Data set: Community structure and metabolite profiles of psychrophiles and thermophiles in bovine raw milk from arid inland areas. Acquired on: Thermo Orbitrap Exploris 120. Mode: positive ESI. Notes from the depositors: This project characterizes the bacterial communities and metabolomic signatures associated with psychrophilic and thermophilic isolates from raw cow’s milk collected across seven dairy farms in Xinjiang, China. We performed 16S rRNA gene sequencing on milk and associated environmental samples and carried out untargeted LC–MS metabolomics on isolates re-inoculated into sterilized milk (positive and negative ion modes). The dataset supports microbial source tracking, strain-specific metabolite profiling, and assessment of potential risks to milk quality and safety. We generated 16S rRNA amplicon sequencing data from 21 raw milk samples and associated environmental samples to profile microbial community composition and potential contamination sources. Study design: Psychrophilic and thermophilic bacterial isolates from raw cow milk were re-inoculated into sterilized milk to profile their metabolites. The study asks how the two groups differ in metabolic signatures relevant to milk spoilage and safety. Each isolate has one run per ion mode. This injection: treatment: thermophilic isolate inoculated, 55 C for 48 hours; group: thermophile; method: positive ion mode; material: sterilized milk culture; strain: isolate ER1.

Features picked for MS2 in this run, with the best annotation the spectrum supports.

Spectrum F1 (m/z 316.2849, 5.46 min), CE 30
strong (>30%): 57.0699 [C4H9+] 71.0856 [C5H11+] 106.0862 [C4H12NO2+]
medium (5-30%): 85.1012 [C6H13+] 88.0757 [C4H10NO+] 270.2791 [C17H36NO+ (loss of CH2O2)] 316.2835 [C18H38NO3+ (precursor)]
weak (<5%): 59.0720 70.0655 [C4H8N+] 73.0286 [C3H5O2+] 91.9594 123.1166 [C9H15+] 142.0443
Interpretation: Ion formula C18H38NO3+; adduct and structure open. (p = 1.00).
Structure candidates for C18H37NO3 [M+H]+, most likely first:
N,N-bis(2-hydroxyethyl)tetradecanamide, CCCCCCCCCCCCCC(=O)N(CCO)CCO, p=0.25
not listed, p=0.75

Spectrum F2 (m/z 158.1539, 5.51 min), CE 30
strong (>30%): 102.0913 [C5H12NO+ (loss of C4H8)] 158.1539 [C9H20NO+ (precursor)]
medium (5-30%): 46.0288 [CH4NO+] 55.9344 57.0699 [C4H9+] 114.9715 116.9618 117.9590 134.9722 135.9450
weak (<5%): 41.0386 75.9354 93.9457 94.9441 114.0663 115.9644 117.9341 137.9871 153.9560
Interpretation: Ion formula C9H20NO+; adduct and structure open. (p = 0.97)

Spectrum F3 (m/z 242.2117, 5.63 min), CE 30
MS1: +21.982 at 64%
strong (>30%): 69.0700 [C5H9+] 81.0701 [C6H9+] 95.0856 [C7H11+] 97.1010 [C7H13+] 109.1013 [C8H13+] 217.8536
Interpretation: Ion formula C14H28NO2+; adduct and structure open. (p = 1.00)

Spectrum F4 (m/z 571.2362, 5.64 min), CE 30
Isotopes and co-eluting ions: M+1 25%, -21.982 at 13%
strong (>30%): 195.0627 [C8H12NaO4+] 209.0792 [C9H14NaO4+] 213.0738 [C8H14NaO5+] 281.0999 [C12H18NaO6+] 295.1152 [C13H20NaO6+] 299.1105 [C12H20NaO7+] 381.1527 [C17H26NaO8+] 385.1480 [C16H26NaO9+] 467.1832 571.2349 [C25H40NaO13+ (precursor)]
medium (5-30%): 89.0598 [C4H9O2+] 367.1374 [C16H24NaO8+] 471.1841 [C20H32NaO11+] 484.4168
Interpretation: Likely formula C25H40O13 ([M+Na]+, ion C25H40NaO13+). Likely class: Carboxylic acids and derivatives. (p = 0.99).
Structure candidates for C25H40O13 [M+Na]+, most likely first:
COC(=O)CC(C)OC(=O)CC(C)OC(=O)CC(C)OC(=O)CC(C)OC(=O)CC(C)OC(=O)CC(C)O (in silico), p=0.18
CCC(O)C(=O)OC(CC)C(=O)OC(CC)C(=O)OC(CC)C(=O)OC(CC)C(=O)OC(CC)C(=O)OC, p=0.04
not listed, p=0.78

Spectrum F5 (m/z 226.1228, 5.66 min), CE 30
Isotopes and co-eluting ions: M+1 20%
strong (>30%): 91.0543 [C7H7+]
medium (5-30%): 92.0578 181.1013 [C14H13+ (loss of CH3NO)]
weak (<5%): 148.0759 [C9H10NO+ (loss of C6H6)] 226.1227 [C15H16NO+ (precursor)]
Interpretation: Ion formula C15H16NO+; adduct and structure open. (p = 1.00)

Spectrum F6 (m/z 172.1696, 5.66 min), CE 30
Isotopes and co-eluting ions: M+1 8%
strong (>30%): 172.1697 [C10H22NO+ (precursor)]
medium (5-30%): 57.0701 [C4H9+] 88.0757 [C4H10NO+ (loss of C6H12)] 102.0914 [C5H12NO+ (loss of C5H10)]
weak (<5%): 41.0386 [C3H5+] 42.0338 [C2H4N+] 43.0543 [C3H7+] 46.0652 [C2H8N+] 71.0854 [C5H11+] 72.0445 [C3H6NO+] 74.0600 [C3H8NO+ (loss of C7H14)] 83.0852 [C6H11+ (loss of C4H11NO)] 89.0712 116.1066 [C6H14NO+ (loss of C4H8)] 131.9294
Interpretation: Likely formula C10H21NO ([M+H]+, ion C10H22NO+). (p = 0.99).
Structure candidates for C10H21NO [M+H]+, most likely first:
Decanamide, CCCCCCCCCC(N)=O, p=0.35
not listed, p=0.65

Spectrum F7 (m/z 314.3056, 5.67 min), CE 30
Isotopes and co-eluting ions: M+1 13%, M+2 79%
strong (>30%): 100.0759 [C5H10NO+] 296.2950 [C19H38NO+ (loss of H2O)] 314.3060 [C19H40NO2+ (precursor)]
medium (5-30%): 57.0699 [C4H9+] 71.0857 [C5H11+] 85.1010 [C6H13+] 86.0602 [C4H8NO+] 106.0867 [C4H12NO2+] 285.2206 297.2983 308.8996
Interpretation: Likely formula C19H39NO2 ([M+H]+, ion C19H40NO2+). (p = 0.86)

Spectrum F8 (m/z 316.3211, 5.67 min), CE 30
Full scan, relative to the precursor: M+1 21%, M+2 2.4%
strong (>30%): 316.3210 [C19H42NO2+ (precursor)]
medium (5-30%): 106.0863
weak (<5%): 57.0699 [C4H9+] 70.0652 71.0857 [C5H11+] 85.1012 [C6H13+] 88.0757 298.3104 [C19H40NO+ (loss of H2O)]
Interpretation: Ion formula C19H42NO2+; adduct and structure open. (p = 1.00)

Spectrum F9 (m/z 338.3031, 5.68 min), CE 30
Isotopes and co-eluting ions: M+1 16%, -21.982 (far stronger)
strong (>30%): 69.0698 [C5H9+] 83.0854 [C6H11+] 338.3033 [C19H41NNaO2+ (precursor)]
medium (5-30%): 55.0544 [C4H7+] 57.0701 [C4H9+] 63.9670 67.0544 [C5H7+] 71.0857 [C5H11+] 79.0541 [C6H7+] 81.0699 [C6H9+] 95.0858 [C7H11+] 97.0645 [C6H9O+] 97.1013 [C7H13+] 100.0761 [C5H10NO+] 107.0860 [C8H11+] 109.1014 [C8H13+] 111.0805 [C7H11O+] 111.1173 [C8H15+] 114.0918 [C6H12NO+] 121.1017 [C9H13+] 123.1170 [C9H15+] 125.1331 [C9H17+] 135.1174 [C10H15+] 141.0390 212.0958
Interpretation: Ion formula C19H41NNaO2+; adduct and structure open. This ion alone may not settle the call. (p = 0.98)

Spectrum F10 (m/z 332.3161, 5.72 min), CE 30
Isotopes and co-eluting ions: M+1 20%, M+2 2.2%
strong (>30%): 284.2950 [C18H38NO+ (loss of CH4O2)] 332.3160 [C19H42NO3+ (precursor)]
medium (5-30%): 56.0495 [C3H6N+] 58.0651 [C3H8N+] 74.0601 [C3H8NO+] 122.0812 [C4H12NO3+] 285.2983
weak (<5%): 57.0699 [C4H9+] 60.0444 71.0856 [C5H11+] 85.1013 86.0601 88.0757 [C4H10NO+] 118.0863 [C5H12NO2+] 270.2786 314.3062 [C19H40NO2+ (loss of H2O)]
Interpretation: Ion formula C19H42NO3+; adduct and structure open. Likely class: Organonitrogen compounds. (p = 0.97).
Structure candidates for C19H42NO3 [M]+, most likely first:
CCCCCCCCCCCCCCC[N+](O)(CCO)CCO (in silico), p=0.14
not listed, p=0.86

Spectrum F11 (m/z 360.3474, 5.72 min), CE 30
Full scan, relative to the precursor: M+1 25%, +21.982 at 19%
strong (>30%): 298.3107 [C19H40NO+ (loss of C2H6O2)] 360.3476 [C21H46NO3+ (precursor)]
medium (5-30%): 299.3135
weak (<5%): 88.0758 [C4H10NO+] 102.0914 [C5H12NO+] 119.8883 123.1169 194.8038 324.3068 342.3377 [C21H44NO2+ (loss of H2O)]
Interpretation: Likely formula C21H45NO3 ([M+H]+, ion C21H46NO3+). (p = 0.88).
Structure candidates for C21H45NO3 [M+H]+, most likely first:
CCCCCCCCCCCCCCCN(CCO)CCOCCO (in silico), p=0.21
not listed, p=0.79

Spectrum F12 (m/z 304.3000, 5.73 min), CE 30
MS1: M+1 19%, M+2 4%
strong (>30%): 91.0543 [C7H7+] 212.2374 [C14H30N+ (loss of C7H8)] 304.3001 [C21H38N+ (precursor)]
medium (5-30%): 58.0651 [C3H8N+]
weak (<5%): 59.0581 93.1171 101.9912 110.1308 124.8640 213.2413
Interpretation: [M]+ of C21H38N: Benzododecinium, CCCCCCCCCCCC[N+](C)(C)Cc1ccccc1, or an isomer much like it. (p = 0.95).
Structure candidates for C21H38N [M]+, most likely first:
Benzododecinium, CCCCCCCCCCCC[N+](C)(C)Cc1ccccc1, p=0.95
not listed, p=0.05

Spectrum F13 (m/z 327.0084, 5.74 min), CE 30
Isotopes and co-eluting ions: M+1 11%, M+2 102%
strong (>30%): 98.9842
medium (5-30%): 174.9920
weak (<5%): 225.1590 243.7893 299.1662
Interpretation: Ion formula C9H19Cl3O4P+; adduct and structure open. (p = 0.95).
Structure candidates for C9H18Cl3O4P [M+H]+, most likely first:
Tris(1-chloro-2-propyl)phosphate, CC(CCl)OP(=O)(OC(C)CCl)OC(C)CCl, p=0.42
Tris(2-chloropropyl) phosphate, CC(Cl)COP(=O)(OCC(C)Cl)OCC(C)Cl, p=0.11
not listed, p=0.47

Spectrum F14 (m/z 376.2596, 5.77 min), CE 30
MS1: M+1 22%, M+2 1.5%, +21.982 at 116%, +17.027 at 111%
strong (>30%): 376.2592 [C21H34N3O3+ (precursor)]
medium (5-30%): 293.1853 [C16H25N2O3+ (loss of C5H9N)] 302.1864 [C17H24N3O2+ (loss of C4H10O)]
weak (<5%): 57.0699 [C4H9+] 209.1286 [C11H17N2O2+] 275.1747 [C16H23N2O2+] 292.2021 [C16H26N3O2+ (loss of C5H8O)] 294.1891 303.1896 358.2495 [C21H32N3O2+ (loss of H2O)]
Interpretation: Ion formula C21H34N3O3+; adduct and structure open. Likely class: Benzene and substituted derivatives. (p = 0.93)

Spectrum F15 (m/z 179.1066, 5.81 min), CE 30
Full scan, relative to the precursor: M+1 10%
strong (>30%): 57.0335 [C3H5O+] 179.1067 [C11H15O2+ (precursor)]
medium (5-30%): 151.0754 [C9H11O2+ (loss of C2H4)]
weak (<5%): 58.0369 109.9691 127.9796 133.0648 155.9753
Interpretation: Likely formula C11H14O2 ([M+H]+, ion C11H15O2+). (p = 0.96).
Structure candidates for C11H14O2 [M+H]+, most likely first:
1-(4-ethoxyphenyl)propan-1-one, CCOc1ccc(C(=O)CC)cc1, p=0.19
5-phenylvaleric acid, O=C(O)CCCCc1ccccc1, p=0.05
not listed, p=0.76

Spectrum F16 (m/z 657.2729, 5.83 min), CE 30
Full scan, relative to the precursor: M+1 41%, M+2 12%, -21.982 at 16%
strong (>30%): 195.0634 [C8H12NaO4+] 281.0998 [C12H18NaO6+] 295.1155 [C13H20NaO6+] 299.1113 367.1375 [C16H24NaO8+] 381.1510 [C17H26NaO8+] 385.1494 [C18H25O9+] 467.1884 [C21H32NaO10+] 471.1824 [C20H32NaO11+] 657.2722 [C29H46NaO15+ (precursor)]
medium (5-30%): 96.9318 187.8567 209.0797 213.0746 282.2789 382.1570 553.2236 557.2218 563.4193
Interpretation: Likely formula C29H46O15 ([M+Na]+, ion C29H46NaO15+). (p = 0.98).
Structure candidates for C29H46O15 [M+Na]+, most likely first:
COC(=O)CC(C)OC(=O)CC(C)OC(=O)CC(C)OC(=O)CC(C)OC(=O)CC(C)OC(=O)CC(C)OC(=O)CC(C)O (in silico), p=0.18
not listed, p=0.82

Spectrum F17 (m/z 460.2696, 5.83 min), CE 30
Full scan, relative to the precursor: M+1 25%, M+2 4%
strong (>30%): 119.0855 [C9H11+] 135.0805 [C9H11O+]
medium (5-30%): 69.0336 [C4H5O+] 120.0889
weak (<5%): 107.0859 111.0444 129.0549 147.0655
Interpretation: The ion is best explained as C26H38NO6+.

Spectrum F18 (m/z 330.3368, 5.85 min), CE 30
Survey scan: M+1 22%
strong (>30%): 330.3368 [C20H44NO2+ (precursor)]
medium (5-30%): 312.3265 [C20H42NO+ (loss of H2O)]
weak (<5%): 57.0699 [C4H9+] 70.0653 [C4H8N+] 71.0853 [C5H11+] 88.0756 [C4H10NO+] 102.0917 [C5H12NO+] 106.0863 [C4H12NO2+] 286.3103 [C18H40NO+ (loss of C2H4O)] 313.3304
Interpretation: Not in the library, but it fragments like Lauryldiethanolamine (CCCCCCCCCCCCN(CCO)CCO) offset by +56.0626 = +C4H8. That gives C20H43NO2 ([M+H]+). The formula is firmer than the structure.

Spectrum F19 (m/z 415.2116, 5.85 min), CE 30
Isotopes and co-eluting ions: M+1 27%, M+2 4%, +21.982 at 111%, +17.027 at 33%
strong (>30%): 119.0855 [C9H11+] 120.0889
weak (<5%): 121.0922
Interpretation: Ion formula C24H31O6+; adduct and structure open. (p = 0.96).
Structure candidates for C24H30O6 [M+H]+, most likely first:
Austinoneol, C=C1C2(C)CC3=C(C)C4(C=CC(=O)OC4(C)C)CCC3(C)C1(C(=O)OC)C(=O)C2O, p=0.15
not listed, p=0.85

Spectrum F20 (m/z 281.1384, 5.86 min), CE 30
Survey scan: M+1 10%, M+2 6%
strong (>30%): 69.0335 [C4H5O+] 107.0857 [C8H11+] 135.0804 [C9H11O+]
medium (5-30%): 57.0337 [C3H5O+] 61.0286 [C2H5O2+] 70.0736 71.0492 [C4H7O+] 83.0493 [C5H7O+] 85.0283 [C4H5O2+] 111.0439 [C6H7O2+]
Interpretation: Ion formula C15H21O5+; adduct and structure open. (p = 1.00).
Structure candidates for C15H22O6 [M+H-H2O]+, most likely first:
Cc1ccc(C2OC(CO)C(O)C(C(O)CO)O2)cc1C, p=0.27
Cc1ccc(C2OCC(O)C(C(O)C(O)CO)O2)cc1C, p=0.09
Cc1ccc(C2OCC(O)C(C(O)C(O)CO)O2)c(C)c1, p=0.07
not listed, p=0.57

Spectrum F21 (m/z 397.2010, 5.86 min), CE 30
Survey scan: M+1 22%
strong (>30%): 119.0855 [C9H11+]
medium (5-30%): 120.0883 121.0647 [C8H9O+] 184.0735 [C9H12O4+•] 264.2693
weak (<5%): 51.9903 69.0332 71.0854 71.9448 72.0132 95.0854 247.9074
Interpretation: Ion formula C24H29O5+; adduct and structure open. (p = 0.96)

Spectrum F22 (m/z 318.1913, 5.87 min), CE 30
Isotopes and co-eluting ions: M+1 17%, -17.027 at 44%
strong (>30%): 113.0596 [C6H9O2+]
medium (5-30%): 55.0182 [C3H3O+] 206.2346
Interpretation: Ion formula C15H28NO6+; adduct and structure open. (p = 0.95).
Structure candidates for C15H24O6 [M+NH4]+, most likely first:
2-[2-(2-prop-2-enoyloxypropoxy)propoxy]propyl prop-2-enoate, C=CC(=O)OCC(C)OCC(C)OCC(C)OC(=O)C=C, p=0.26
C=CC(=O)OC(C)COCC(C)OCC(C)OC(=O)C=C, p=0.05
3-[3-(3-prop-2-enoyloxypropoxy)propoxy]propyl prop-2-enoate, C=CC(=O)OCCCOCCCOCCCOC(=O)C=C, p=0.05
C=CC(=O)OCC(C)OC(C)COCC(C)OC(=O)C=C, p=0.04
C=CC(=O)OCC(C)OCC(C)OC(=CC)C(=O)OCC, p=0.04
not listed, p=0.56
